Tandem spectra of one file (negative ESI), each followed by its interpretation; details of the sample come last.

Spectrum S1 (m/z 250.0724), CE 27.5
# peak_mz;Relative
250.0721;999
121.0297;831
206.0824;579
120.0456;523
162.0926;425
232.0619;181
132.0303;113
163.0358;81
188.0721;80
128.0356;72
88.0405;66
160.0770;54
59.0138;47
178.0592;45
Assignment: Likely formula C12H13NO5 ([M-H]-, ion C12H12NO5-). Likely class: Carboxylic acids and derivatives.
Possible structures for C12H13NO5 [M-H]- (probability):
  2-(phenylcarbonylamino)pentanedioic acid, O=C(O)CCC(NC(=O)c1ccccc1)C(=O)O: 0.23
  O=C(O)CCC(NC=C1C=CC=CC1=O)C(=O)O: 0.05
  something else: 0.72

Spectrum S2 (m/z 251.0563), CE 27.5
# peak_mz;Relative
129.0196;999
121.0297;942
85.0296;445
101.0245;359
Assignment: The ion is C12H11O6-. Likely class: Benzene and substituted derivatives.

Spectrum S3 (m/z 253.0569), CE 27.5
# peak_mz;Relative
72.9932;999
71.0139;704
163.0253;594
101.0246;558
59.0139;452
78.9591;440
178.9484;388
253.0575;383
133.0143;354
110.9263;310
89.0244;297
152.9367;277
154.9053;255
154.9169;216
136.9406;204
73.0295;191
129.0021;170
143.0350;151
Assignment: Likely formula C8H14O9 ([M-H]-, ion C8H13O9-).
Possible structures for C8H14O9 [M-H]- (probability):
  O=CC(O)C(O)C(O)C(O)C(O)C(O)C(=O)O (in silico): 0.12
  O=C(O)C(O)C(O)C1OC(O)C(O)C(O)C1O: 0.06
  something else: 0.82

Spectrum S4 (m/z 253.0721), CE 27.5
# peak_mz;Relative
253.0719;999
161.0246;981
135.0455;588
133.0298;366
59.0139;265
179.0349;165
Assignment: The ion is C12H13O6-. Likely class: Cinnamic acids and derivatives.

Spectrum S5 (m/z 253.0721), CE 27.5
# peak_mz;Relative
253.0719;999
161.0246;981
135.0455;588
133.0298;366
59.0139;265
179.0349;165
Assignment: The ion is C12H13O6-. Likely class: Cinnamic acids and derivatives.

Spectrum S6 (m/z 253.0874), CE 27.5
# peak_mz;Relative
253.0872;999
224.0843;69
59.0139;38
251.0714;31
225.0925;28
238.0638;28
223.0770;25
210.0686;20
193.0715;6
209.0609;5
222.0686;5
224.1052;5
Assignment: Likely formula C16H14O3 ([M-H]-, ion C16H13O3-).
Possible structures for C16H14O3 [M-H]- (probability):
  4,5,9,10-tetrahydropyrene-1,2,7-triol, Oc1cc2c3c(c1)CCc1c(O)c(O)cc(c1-3)CC2: 0.32
  1,8-dihydroxy-2,7-dimethyl-10H-anthracen-9-one, Cc1ccc2c(c1O)C(=O)c1c(ccc(C)c1O)C2: 0.05
  something else: 0.63

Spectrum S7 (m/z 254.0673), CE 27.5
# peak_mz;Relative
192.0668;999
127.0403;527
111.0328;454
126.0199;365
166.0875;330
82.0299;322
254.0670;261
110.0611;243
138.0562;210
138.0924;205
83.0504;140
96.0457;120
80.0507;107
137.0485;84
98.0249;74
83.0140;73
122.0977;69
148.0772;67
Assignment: Likely formula C11H13NO6 ([M-H]-, ion C11H12NO6-).

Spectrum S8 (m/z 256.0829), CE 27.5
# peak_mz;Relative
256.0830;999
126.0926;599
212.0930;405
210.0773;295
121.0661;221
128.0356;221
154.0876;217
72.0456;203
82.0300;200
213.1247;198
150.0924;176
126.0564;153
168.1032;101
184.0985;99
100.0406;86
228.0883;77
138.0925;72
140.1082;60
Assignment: The ion is C11H14NO6-. Likely class: Carboxylic acids and derivatives.

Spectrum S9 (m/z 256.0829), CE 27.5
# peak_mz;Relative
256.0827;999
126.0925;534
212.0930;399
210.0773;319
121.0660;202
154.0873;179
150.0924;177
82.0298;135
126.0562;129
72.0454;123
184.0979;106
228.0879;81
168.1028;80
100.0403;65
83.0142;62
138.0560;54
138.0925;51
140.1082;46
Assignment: The ion is C11H14NO6-. Likely class: Carboxylic acids and derivatives.

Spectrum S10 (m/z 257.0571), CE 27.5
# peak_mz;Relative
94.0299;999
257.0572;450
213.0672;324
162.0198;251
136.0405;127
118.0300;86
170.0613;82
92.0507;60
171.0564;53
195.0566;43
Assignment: The ion is C13H9N2O4-. Likely class: Benzene and substituted derivatives.

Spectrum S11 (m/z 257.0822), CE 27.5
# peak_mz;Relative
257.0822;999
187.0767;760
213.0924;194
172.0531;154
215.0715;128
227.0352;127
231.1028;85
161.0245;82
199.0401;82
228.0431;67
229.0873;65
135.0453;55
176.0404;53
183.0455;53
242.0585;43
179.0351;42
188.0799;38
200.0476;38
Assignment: Likely formula C15H14O4 ([M-H]-, ion C15H13O4-).

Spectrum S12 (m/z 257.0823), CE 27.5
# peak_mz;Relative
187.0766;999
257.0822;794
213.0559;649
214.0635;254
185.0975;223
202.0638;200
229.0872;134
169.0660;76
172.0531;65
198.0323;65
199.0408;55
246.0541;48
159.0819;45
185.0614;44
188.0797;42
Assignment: Likely formula C15H14O4 ([M-H]-, ion C15H13O4-).

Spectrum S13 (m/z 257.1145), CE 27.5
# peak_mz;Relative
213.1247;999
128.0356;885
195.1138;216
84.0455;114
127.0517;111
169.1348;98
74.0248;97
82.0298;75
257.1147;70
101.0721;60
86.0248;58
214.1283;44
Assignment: Likely formula C11H18N2O5 ([M-H]-, ion C11H17N2O5-). Likely class: Carboxylic acids and derivatives.

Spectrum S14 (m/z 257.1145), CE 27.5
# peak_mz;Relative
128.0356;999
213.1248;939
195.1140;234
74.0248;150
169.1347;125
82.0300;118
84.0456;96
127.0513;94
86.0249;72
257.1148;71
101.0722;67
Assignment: Likely formula C11H18N2O5 ([M-H]-, ion C11H17N2O5-). Likely class: Carboxylic acids and derivatives.

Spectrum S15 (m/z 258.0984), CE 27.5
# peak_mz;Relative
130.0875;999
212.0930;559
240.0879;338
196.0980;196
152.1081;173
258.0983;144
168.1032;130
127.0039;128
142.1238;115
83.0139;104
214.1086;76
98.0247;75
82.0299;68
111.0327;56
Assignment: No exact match. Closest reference: 2-(3-carboxypropanoylamino)-3-methylpentanoic acid, CCC(C)C(N=C(O)CCC(=O)O)C(=O)O ([M-H]- 230.1034), shifted by +27.9949 (+CO). Formula C11H17NO6, [M-H]-. Treat the relationship as a lead only.

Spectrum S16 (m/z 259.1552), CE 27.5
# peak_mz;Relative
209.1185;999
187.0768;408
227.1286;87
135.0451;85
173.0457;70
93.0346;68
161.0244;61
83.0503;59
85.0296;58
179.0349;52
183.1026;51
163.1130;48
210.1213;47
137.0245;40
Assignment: Likely formula C13H24O5 ([M-H]-, ion C13H23O5-).

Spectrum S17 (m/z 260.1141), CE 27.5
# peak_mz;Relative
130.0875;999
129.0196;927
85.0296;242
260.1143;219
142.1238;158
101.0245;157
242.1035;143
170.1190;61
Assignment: The ion is C11H18NO6-. Likely class: Carboxylic acids and derivatives.

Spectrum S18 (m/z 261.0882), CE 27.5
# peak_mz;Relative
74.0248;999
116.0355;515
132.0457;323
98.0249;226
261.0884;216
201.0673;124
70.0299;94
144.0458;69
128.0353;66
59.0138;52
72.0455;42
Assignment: The ion is C13H13N2O4-.

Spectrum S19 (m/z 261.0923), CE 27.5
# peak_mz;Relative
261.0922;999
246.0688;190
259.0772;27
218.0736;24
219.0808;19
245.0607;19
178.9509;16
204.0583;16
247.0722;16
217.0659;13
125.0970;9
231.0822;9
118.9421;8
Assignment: Likely formula C18H14O2 ([M-H]-, ion C18H13O2-).

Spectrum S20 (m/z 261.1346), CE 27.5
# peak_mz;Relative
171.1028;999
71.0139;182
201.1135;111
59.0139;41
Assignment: The ion is C12H21O6-.

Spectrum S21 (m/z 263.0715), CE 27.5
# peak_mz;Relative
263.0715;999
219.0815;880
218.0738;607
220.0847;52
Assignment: Likely formula C17H12O3 ([M-H]-, ion C17H11O3-).

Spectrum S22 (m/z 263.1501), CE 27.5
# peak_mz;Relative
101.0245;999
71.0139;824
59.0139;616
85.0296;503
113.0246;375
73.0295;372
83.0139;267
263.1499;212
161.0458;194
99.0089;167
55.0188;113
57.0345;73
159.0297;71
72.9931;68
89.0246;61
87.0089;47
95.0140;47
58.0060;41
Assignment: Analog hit: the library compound | CCCCCOC1(CO)OCC(O)C(O)C1O | [M-H]- | delta +14.0157 | +CH2. Ion C12H23O6-, neutral C12H24O6. Suggests one more CH2 (methylated form or homolog).

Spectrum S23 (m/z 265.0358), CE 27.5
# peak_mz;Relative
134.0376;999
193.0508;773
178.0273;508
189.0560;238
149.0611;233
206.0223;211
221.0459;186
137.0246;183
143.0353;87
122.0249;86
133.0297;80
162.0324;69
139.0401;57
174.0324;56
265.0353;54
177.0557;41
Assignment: Likely formula C12H10O7 ([M-H]-, ion C12H9O7-).

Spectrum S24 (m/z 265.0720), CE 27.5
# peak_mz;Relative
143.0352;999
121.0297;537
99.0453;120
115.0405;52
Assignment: The ion is C13H13O6-. Likely class: Benzene and substituted derivatives.

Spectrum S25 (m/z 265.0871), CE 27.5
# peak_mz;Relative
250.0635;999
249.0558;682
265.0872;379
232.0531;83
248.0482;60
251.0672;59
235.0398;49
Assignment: Likely formula C17H14O3 ([M-H]-, ion C17H13O3-).
Possible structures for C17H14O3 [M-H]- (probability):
  3,3-dimethyl-[1]benzofuro[3,2-f]chromen-10-ol, CC1(C)C=Cc2c(ccc3oc4ccc(O)cc4c23)O1: 0.32
  3,3-dimethyl-[1]benzofuro[3,2-f]chromen-9-ol, CC1(C)C=Cc2c(ccc3oc4cc(O)ccc4c23)O1: 0.21
  3,3-dimethyl-[1]benzofuro[3,2-f]chromen-8-ol, CC1(C)C=Cc2c(ccc3oc4c(O)cccc4c23)O1: 0.14
  COC1=CC=C2C3CC34CC23c2c4ccc(O)c2OC13: 0.08
  something else: 0.25

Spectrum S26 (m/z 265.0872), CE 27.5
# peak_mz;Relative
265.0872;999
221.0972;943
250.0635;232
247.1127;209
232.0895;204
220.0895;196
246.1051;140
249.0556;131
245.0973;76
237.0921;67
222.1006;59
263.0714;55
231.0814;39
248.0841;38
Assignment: Likely formula C17H14O3 ([M-H]-, ion C17H13O3-).
Possible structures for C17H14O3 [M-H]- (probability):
  2-(3-phenyl-1-benzofuran-7-yl)propanoic acid, CC(C(=O)O)c1cccc2c(-c3ccccc3)coc12: 0.17
  something else: 0.83

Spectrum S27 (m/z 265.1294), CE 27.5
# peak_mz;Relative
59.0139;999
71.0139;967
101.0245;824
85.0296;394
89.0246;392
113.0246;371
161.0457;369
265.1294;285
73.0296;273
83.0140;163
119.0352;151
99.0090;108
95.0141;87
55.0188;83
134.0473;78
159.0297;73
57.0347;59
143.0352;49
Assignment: The ion is C11H21O7-. Likely class: Fatty Acyls.

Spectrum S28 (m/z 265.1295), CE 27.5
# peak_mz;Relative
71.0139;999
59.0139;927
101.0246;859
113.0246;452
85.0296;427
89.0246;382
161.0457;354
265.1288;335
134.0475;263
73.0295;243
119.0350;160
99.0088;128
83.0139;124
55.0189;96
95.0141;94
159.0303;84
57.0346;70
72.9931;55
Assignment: The ion is C11H21O7-. Likely class: Fatty Acyls.

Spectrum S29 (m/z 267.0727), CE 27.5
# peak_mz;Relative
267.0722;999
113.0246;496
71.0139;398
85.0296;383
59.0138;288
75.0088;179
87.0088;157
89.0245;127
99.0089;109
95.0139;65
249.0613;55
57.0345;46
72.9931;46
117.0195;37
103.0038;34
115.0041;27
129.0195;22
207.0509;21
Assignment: Likely formula C9H16O9 ([M-H]-, ion C9H15O9-).
Possible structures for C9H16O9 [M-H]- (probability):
  O=C(O)C1OC(OCC(O)CO)C(O)C(O)C1O (in silico): 0.06
  O=C(O)C1OC(C(O)C(O)CO)C(O)C(O)C1O: 0.05
  O=C(O)C1OC(OC(CO)CO)C(O)C(O)C1O (in silico): 0.04
  something else: 0.85

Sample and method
Organism listed for the study: Juncus setchuensis
Mass spectrometer: Q Exactive
Dataset: Reference metabolome of Juncus setchuensis, several tissues, redundant spectra removed
